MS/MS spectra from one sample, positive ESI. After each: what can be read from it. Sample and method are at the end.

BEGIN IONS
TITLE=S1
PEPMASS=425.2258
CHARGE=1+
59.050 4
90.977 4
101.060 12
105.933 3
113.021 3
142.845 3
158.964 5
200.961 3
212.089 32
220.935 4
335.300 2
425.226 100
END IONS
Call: C19H34N2NaO7+; most likely C19H34N2O7 as [M+Na]+. No structure assigned. Another ion of the same compound would help confirm this. It comes off at 394 s.
Peak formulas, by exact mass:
  59.050: C3H7O+
  101.060: C5H9O2+
  113.021: C3H6NaO3+
  212.089: C8H15NNaO4+
  425.226: precursor

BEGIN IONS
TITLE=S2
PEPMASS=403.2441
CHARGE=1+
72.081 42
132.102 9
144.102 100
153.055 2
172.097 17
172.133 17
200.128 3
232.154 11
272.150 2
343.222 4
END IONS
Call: C19H35N2O7+; most likely C19H34N2O7 as [M+H]+. No structure assigned. It comes off at 395 s.
Possible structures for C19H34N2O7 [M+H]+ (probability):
  COC(=O)C(NC(=O)C(OC(=O)C(NC(=O)C(C)O)C(C)C)C(C)C)C(C)C (in silico): 12%
  none of these: 88%
Peak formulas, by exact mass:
  72.081: C4H10N+
  132.102: C6H14NO2+
  144.102: C7H14NO2+
  172.097: C8H14NO3+
  172.133: C9H18NO2+
  232.154: C11H22NO4+ (loss of C8H13NO3)
  343.222: C17H31N2O5+ (loss of C2H4O2)

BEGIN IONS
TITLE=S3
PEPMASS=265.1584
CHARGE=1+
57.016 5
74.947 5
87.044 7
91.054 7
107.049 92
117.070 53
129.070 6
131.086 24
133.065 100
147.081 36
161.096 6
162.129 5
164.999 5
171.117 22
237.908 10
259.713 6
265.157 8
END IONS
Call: Composition C19H21O+; not identified further. It comes off at 392 s.
Peak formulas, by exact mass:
  91.054: C7H7+ (loss of C12H14O)
  107.049: C7H7O+ (loss of C12H14)
  117.070: C9H9+ (loss of C10H12O)
  129.070: C10H9+ (loss of C9H12O)
  131.086: C10H11+ (loss of C9H10O)
  133.065: C9H9O+ (loss of C10H12)
  147.081: C10H11O+ (loss of C9H10)
  161.096: C11H13O+ (loss of C8H8)
  171.117: C13H15+ (loss of C6H6O)
  265.157: precursor

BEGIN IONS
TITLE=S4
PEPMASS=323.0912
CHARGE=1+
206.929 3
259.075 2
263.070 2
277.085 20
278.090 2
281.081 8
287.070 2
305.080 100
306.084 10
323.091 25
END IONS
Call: [M+H]+ of Tetrangomycin (C19H14O5); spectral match. CC1(O)CC(=O)c2c(ccc3c2C(=O)c2cccc(O)c2C3=O)C1. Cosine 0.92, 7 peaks. It comes off at 364 s.
Peak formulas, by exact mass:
  259.075: C18H11O2+ (loss of CH2O2 + H2O)
  263.070: C17H11O3+ (loss of C2H4O2)
  277.085: C18H13O3+ (loss of CH2O2)
  281.081: C17H13O4+ (loss of C2H2O)
  287.070: C19H11O3+ (loss of 2 H2O)
  305.080: C19H13O4+ (loss of H2O)
  323.091: precursor

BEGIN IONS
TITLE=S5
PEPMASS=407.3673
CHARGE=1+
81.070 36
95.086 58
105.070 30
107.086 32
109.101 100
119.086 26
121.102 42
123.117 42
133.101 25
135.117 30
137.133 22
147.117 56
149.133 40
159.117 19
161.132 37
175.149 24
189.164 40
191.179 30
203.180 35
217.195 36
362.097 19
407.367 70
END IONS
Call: Composition C30H47+; not identified further. It comes off at 366 s.
Peak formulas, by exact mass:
  81.070: C6H9+
  95.086: C7H11+
  105.070: C8H9+
  107.086: C8H11+
  109.101: C8H13+
  119.086: C9H11+
  121.102: C9H13+
  123.117: C9H15+
  133.101: C10H13+
  135.117: C10H15+
  137.133: C10H17+
  147.117: C11H15+
  149.133: C11H17+
  159.117: C12H15+
  161.132: C12H17+
  175.149: C13H19+
  189.164: C14H21+
  191.179: C14H23+
  203.180: C15H23+
  217.195: C16H25+ (loss of C14H22)
  407.367: precursor

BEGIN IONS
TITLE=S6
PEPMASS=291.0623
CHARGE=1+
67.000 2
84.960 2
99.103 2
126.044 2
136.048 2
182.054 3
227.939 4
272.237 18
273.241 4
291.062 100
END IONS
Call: No annotation. It comes off at 385 s.

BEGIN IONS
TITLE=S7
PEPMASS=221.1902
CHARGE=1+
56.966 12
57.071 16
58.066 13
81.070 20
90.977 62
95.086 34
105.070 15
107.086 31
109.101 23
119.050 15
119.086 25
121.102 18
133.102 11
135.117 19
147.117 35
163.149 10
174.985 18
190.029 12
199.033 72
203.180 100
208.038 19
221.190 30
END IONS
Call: Composition C15H25O+; not identified further. It comes off at 369 s.
Possible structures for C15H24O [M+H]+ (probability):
  b-Caryophyllene oxide, C=C1CCC2OC2(C)CCC2C1CC2(C)C: 28%
  C=C1CCC2C3C1CCC(C)C3OC2(C)C: 5%
  none of these: 67%
Peak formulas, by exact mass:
  57.071: C4H9+ (loss of C11H16O)
  81.070: C6H9+ (loss of C9H16O)
  95.086: C7H11+ (loss of C8H14O)
  105.070: C8H9+ (loss of C7H16O)
  107.086: C8H11+ (loss of C7H14O)
  109.101: C8H13+ (loss of C7H12O)
  119.086: C9H11+ (loss of C6H14O)
  121.102: C9H13+ (loss of C6H12O)
  133.102: C10H13+ (loss of C5H12O)
  135.117: C10H15+ (loss of C5H10O)
  147.117: C11H15+ (loss of C4H10O)
  163.149: C12H19+ (loss of C3H6O)
  203.180: C15H23+ (loss of H2O)
  221.190: precursor

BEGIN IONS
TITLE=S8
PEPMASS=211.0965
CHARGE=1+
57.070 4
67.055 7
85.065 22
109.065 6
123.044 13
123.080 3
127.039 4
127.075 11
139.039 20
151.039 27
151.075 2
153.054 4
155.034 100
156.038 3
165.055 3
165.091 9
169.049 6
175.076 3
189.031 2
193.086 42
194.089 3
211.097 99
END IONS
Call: Formula C11H14O4, ion [M+H]+. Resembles phlorisovalerophenone (c1(O)cc(O)c(C(=O)CC(C)C)c(O)c1) but not peak for peak; possibly an isomer. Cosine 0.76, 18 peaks. It comes off at 389 s.
Peak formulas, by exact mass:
  109.065: C7H9O+ (loss of C4H6O3)
  123.044: C7H7O2+ (loss of C4H8O2)
  127.039: C6H7O3+ (loss of C5H8O)
  127.075: C7H11O2+ (loss of C4H4O2)
  139.039: C7H7O3+ (loss of C4H8O)
  151.039: C8H7O3+ (loss of C3H8O)
  151.075: C9H11O2+ (loss of C2H4O2)
  153.054: C8H9O3+ (loss of C3H6O)
  155.034: C7H7O4+ (loss of C4H8)
  165.055: C9H9O3+ (loss of C2H6O)
  165.091: C10H13O2+ (loss of CH2O2)
  169.049: C8H9O4+ (loss of C3H6)
  175.076: C11H11O2+ (loss of 2 H2O)
  193.086: C11H13O3+ (loss of H2O)
  211.097: precursor

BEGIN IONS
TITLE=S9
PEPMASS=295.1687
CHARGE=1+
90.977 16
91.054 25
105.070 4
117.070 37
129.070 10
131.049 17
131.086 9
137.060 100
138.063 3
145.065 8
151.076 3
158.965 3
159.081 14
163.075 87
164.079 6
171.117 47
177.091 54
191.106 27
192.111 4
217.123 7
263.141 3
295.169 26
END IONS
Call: Composition C20H23O2+; not identified further. It comes off at 394 s.
Possible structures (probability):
  COc1cc(CCC(O)CC=CCc2ccccc2)ccc1O as [M+H-H2O]+ (in silico): 13%
  1-(4-hydroxy-3-methoxyphenyl)-7-phenylheptane-3,5-diol, COc1cc(CCC(O)CC(O)CCc2ccccc2)ccc1O as [M+H-2H2O]+: 6%
  none of these: 81%
Peak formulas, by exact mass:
  91.054: C7H7+
  117.070: C9H9+ (loss of C11H14O2)
  129.070: C10H9+ (loss of C10H14O2)
  131.049: C9H7O+ (loss of C11H16O)
  131.086: C10H11+ (loss of C10H12O2)
  137.060: C8H9O2+ (loss of C12H14)
  145.065: C10H9O+ (loss of C10H14O)
  159.081: C11H11O+ (loss of C9H12O)
  163.075: C10H11O2+ (loss of C10H12)
  171.117: C13H15+ (loss of C7H8O2)
  177.091: C11H13O2+ (loss of C9H10)
  191.106: C12H15O2+ (loss of C8H8)
  217.123: C14H17O2+ (loss of C6H6)
  295.169: precursor

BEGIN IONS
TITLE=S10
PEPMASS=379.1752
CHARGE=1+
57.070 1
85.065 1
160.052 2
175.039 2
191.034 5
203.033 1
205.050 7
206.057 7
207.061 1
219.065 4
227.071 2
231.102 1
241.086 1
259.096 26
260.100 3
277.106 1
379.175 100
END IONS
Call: Neutral formula C20H26O7 ([M+H]+); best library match [2,3-dihydroxy-1-(7-methoxy-2-oxochromen-6-yl)-3-methylbutyl] 3-methylbutanoate [IIN-based: Match], SMILES COc1cc2oc(=O)ccc2cc1C(OC(=O)CC(C)C)C(O)C(C)(C)O. A positional isomer or stereoisomer could give the same spectrum. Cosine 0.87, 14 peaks. It comes off at 391 s.
Peak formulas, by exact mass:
  57.070: C4H9+
  85.065: C5H9O+
  175.039: C10H7O3+
  191.034: C10H7O4+ (loss of C10H20O3)
  203.033: C11H7O4+ (loss of C9H20O3)
  205.050: C11H9O4+ (loss of C9H18O3)
  206.057: C11H10O4+•
  219.065: C12H11O4+ (loss of C8H16O3)
  231.102: C14H15O3+ (loss of C6H12O4)
  259.096: C15H15O4+ (loss of C5H12O3)
  277.106: C15H17O5+ (loss of C5H10O2)
  379.175: precursor

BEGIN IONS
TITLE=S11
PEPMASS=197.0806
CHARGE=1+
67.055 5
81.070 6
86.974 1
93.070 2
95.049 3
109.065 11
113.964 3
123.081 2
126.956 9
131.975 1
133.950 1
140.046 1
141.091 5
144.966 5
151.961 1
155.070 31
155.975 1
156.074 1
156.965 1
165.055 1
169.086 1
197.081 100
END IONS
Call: C10H13O4+; most likely C10H12O4 as [M+H]+. No structure assigned. Class: Organooxygen compounds. It comes off at 381 s.
Possible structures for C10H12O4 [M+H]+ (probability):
  6-acetyl-4-methoxy-3,5-dimethyl-2H-pyran-2-one, COc1c(C)c(C(C)=O)oc(=O)c1C: 27%
  Cantharidin, CC12C(=O)OC(=O)C1(C)C1CCC2O1: 23%
  2-acetyl-6-methoxy-3,5-dimethylpyran-4-one, COc1oc(C(C)=O)c(C)c(=O)c1C: 4%
  none of these: 46%
Peak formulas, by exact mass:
  67.055: C5H7+ (loss of C5H6O4)
  81.070: C6H9+ (loss of C4H4O4)
  93.070: C7H9+ (loss of C3H4O4)
  95.049: C6H7O+ (loss of C4H6O3)
  109.065: C7H9O+ (loss of C3H4O3)
  123.081: C8H11O+ (loss of C2H2O3)
  141.091: C8H13O2+ (loss of C2O2)
  155.070: C8H11O3+ (loss of C2H2O)
  197.081: precursor

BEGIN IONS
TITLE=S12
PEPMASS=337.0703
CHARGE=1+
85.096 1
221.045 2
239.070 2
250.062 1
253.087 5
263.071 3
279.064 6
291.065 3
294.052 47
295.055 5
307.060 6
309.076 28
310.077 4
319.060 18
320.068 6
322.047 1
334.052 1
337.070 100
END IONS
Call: Composition C19H13O6+; not identified further. It comes off at 364 s.
Possible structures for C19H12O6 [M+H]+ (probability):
  1,7,8,12-tetrahydroxy-3-methylbenzo[a]anthracene-5,6-dione, Cc1cc(O)c2c(c1)C(=O)C(=O)c1c-2c(O)c2cccc(O)c2c1O: 8%
  5,12-dihydroxy-10-methoxy-4H-tetracene-1,6,11-trione, COc1cccc2c1C(=O)c1c(O)c3c(c(O)c1C2=O)CC=CC3=O: 4%
  none of these: 88%
Peak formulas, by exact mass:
  221.045: C11H9O5+ (loss of C8H4O)
  253.087: C16H13O3+ (loss of C3O3)
  263.071: C17H11O3+ (loss of C2H2O3)
  279.064: C17H11O4+ (loss of C2H2O2)
  291.065: C18H11O4+ (loss of CH2O2)
  294.052: C17H10O5+•
  307.060: C18H11O5+ (loss of CH2O)
  309.076: C18H13O5+ (loss of CO)
  319.060: C19H11O5+ (loss of H2O)
  320.068: C19H12O5+•
  337.070: precursor

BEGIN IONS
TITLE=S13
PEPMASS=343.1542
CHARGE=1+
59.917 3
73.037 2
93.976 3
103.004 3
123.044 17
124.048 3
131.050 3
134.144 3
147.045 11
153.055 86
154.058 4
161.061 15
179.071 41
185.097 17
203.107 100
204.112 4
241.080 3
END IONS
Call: Composition C20H23O5+; not identified further. It comes off at 378 s.
Peak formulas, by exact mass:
  123.044: C7H7O2+
  147.045: C9H7O2+ (loss of C11H16O3)
  153.055: C8H9O3+ (loss of C12H14O2)
  161.061: C10H9O2+ (loss of C10H14O3)
  179.071: C10H11O3+ (loss of C10H12O2)
  185.097: C13H13O+ (loss of C7H10O4)
  203.107: C13H15O2+ (loss of C7H8O3)

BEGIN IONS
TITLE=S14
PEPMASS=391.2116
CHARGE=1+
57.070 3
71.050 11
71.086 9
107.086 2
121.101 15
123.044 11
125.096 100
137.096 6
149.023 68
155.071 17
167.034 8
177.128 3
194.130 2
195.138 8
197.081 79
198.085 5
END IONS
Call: Composition C22H31O6+; not identified further. It comes off at 379 s.
Peak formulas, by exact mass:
  71.050: C4H7O+
  71.086: C5H11+
  121.101: C9H13+
  123.044: C7H7O2+
  125.096: C8H13O+
  137.096: C9H13O+
  149.023: C8H5O3+
  155.071: C8H11O3+
  167.034: C8H7O4+
  195.138: C12H19O2+ (loss of C10H12O4)
  197.081: C10H13O4+ (loss of C12H18O2)

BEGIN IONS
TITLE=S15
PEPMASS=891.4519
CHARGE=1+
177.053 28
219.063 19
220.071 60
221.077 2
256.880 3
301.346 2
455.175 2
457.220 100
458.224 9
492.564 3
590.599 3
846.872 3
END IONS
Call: Composition C48H68NaO14+; not identified further. It comes off at 380 s.
Peak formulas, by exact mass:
  177.053: C8H10NaO3+
  219.063: C10H12NaO4+
  220.071: C10H13NaO4+•

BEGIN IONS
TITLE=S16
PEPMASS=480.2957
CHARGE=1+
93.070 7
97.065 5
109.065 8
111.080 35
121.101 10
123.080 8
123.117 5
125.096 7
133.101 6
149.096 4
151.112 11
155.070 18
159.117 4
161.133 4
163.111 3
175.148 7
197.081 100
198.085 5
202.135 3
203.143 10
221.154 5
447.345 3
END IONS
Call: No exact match. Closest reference: Verrucosidinol, COc1c(C)c(C(C)(O)C(O)C(C)=CC(C)=CC2(C)OC(C)C3(C)OC23)oc(=O)c1C ([M+NH4]+ 452.2643), shifted by +28.0313 (+C2H4). Ion C26H42NO7+, neutral C26H38O7. Treat the relationship as a lead only. It comes off at 375 s.
Peak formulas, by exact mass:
  93.070: C7H9+
  97.065: C6H9O+
  109.065: C7H9O+
  111.080: C7H11O+
  121.101: C9H13+
  123.080: C8H11O+
  123.117: C9H15+
  125.096: C8H13O+
  133.101: C10H13+
  149.096: C10H13O+
  151.112: C10H15O+
  155.070: C8H11O3+
  159.117: C12H15+
  161.133: C12H17+
  163.111: C11H15O+
  175.148: C13H19+
  197.081: C10H13O4+
  203.143: C14H19O+
  221.154: C14H21O2+

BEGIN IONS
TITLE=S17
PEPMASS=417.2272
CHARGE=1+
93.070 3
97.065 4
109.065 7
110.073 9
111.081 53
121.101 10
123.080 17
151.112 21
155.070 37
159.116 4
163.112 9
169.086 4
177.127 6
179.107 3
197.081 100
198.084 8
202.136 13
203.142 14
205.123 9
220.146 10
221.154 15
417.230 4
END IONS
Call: Composition C24H33O6+; not identified further. It comes off at 373 s.
Possible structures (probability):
  Penicyrone B, COc1c(C)c(C(C)(O)C=C(C)C(O)C(C)=CC2(C)OC(C)C3(C)OC23)oc(=O)c1C as [M+H-H2O]+: 30%
  Verrucosidin, COc1c(C)c(C2(C)OC2C(C)=CC(C)=CC2(C)OC(C)C3(C)OC23)oc(=O)c1C as [M+H]+: 23%
  Verrucosidinol, COc1c(C)c(C(C)(O)C(O)C(C)=CC(C)=CC2(C)OC(C)C3(C)OC23)oc(=O)c1C as [M+H-H2O]+: 17%
  Methyl norpenicyrone, COc1cc(=O)oc(C(C)(O)C=C(C)C(OC)C(C)=CC2(C)OC(C)C3(C)OC23)c1C as [M+H-H2O]+: 6%
  none of these: 24%
Peak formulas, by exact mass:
  109.065: C7H9O+
  111.081: C7H11O+
  121.101: C9H13+
  123.080: C8H11O+
  151.112: C10H15O+
  155.070: C8H11O3+
  163.112: C11H15O+
  177.127: C12H17O+
  197.081: C10H13O4+
  202.136: C14H18O+•
  203.142: C14H19O+
  205.123: C13H17O2+
  220.146: C14H20O2+•
  221.154: C14H21O2+ (loss of C10H12O4)
  417.230: precursor

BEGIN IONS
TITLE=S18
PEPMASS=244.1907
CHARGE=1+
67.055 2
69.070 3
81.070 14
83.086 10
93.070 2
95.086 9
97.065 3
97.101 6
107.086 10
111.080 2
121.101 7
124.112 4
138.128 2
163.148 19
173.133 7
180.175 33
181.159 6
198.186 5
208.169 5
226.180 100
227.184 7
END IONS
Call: C13H26NO3+; most likely C13H25NO3 as [M+H]+. No structure assigned. Class: Fatty Acyls. It comes off at 352 s.
Possible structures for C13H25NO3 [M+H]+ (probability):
  13-amino-13-oxotridecanoic acid, NC(=O)CCCCCCCCCCCC(=O)O (in silico): 21%
  none of these: 79%
Peak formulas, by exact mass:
  81.070: C6H9+ (loss of C7H17NO3)
  83.086: C6H11+ (loss of C7H15NO3)
  95.086: C7H11+ (loss of C6H15NO3)
  97.101: C7H13+ (loss of C6H13NO3)
  107.086: C8H11+ (loss of C5H15NO3)
  121.101: C9H13+ (loss of C4H13NO3)
  124.112: C8H14N+ (loss of C5H12O3)
  163.148: C12H19+ (loss of CH7NO3)
  173.133: C13H17+ (loss of H9NO3)
  180.175: C12H22N+ (loss of CH2O2 + H2O)
  181.159: C12H21O+ (loss of CH5NO2)
  198.186: C12H24NO+ (loss of CH2O2)
  208.169: C13H22NO+ (loss of 2 H2O)
  226.180: C13H24NO2+ (loss of H2O)

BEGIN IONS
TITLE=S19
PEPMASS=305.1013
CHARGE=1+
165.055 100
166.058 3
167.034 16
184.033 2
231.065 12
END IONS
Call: C16H17O6+; most likely C16H16O6 as [M+H]+. No structure assigned. It comes off at 359 s.
Peak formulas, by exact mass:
  165.055: C9H9O3+ (loss of C7H8O3)
  167.034: C8H7O4+ (loss of C8H10O2)
  231.065: C13H11O4+ (loss of C3H6O2)

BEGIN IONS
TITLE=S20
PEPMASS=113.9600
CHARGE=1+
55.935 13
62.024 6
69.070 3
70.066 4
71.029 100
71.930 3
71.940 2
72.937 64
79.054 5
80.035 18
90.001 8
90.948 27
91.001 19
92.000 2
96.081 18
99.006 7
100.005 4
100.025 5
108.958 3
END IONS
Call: No annotation. It comes off at 391 s.

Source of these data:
Acquired on: Q-Exactive plus
Preparation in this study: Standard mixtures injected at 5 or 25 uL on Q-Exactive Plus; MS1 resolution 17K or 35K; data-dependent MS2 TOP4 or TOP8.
Material: NIH standard mixture
Method: MS1 resolution 35K, TOP4
Run type: standard
Dose: concentration level 2
Data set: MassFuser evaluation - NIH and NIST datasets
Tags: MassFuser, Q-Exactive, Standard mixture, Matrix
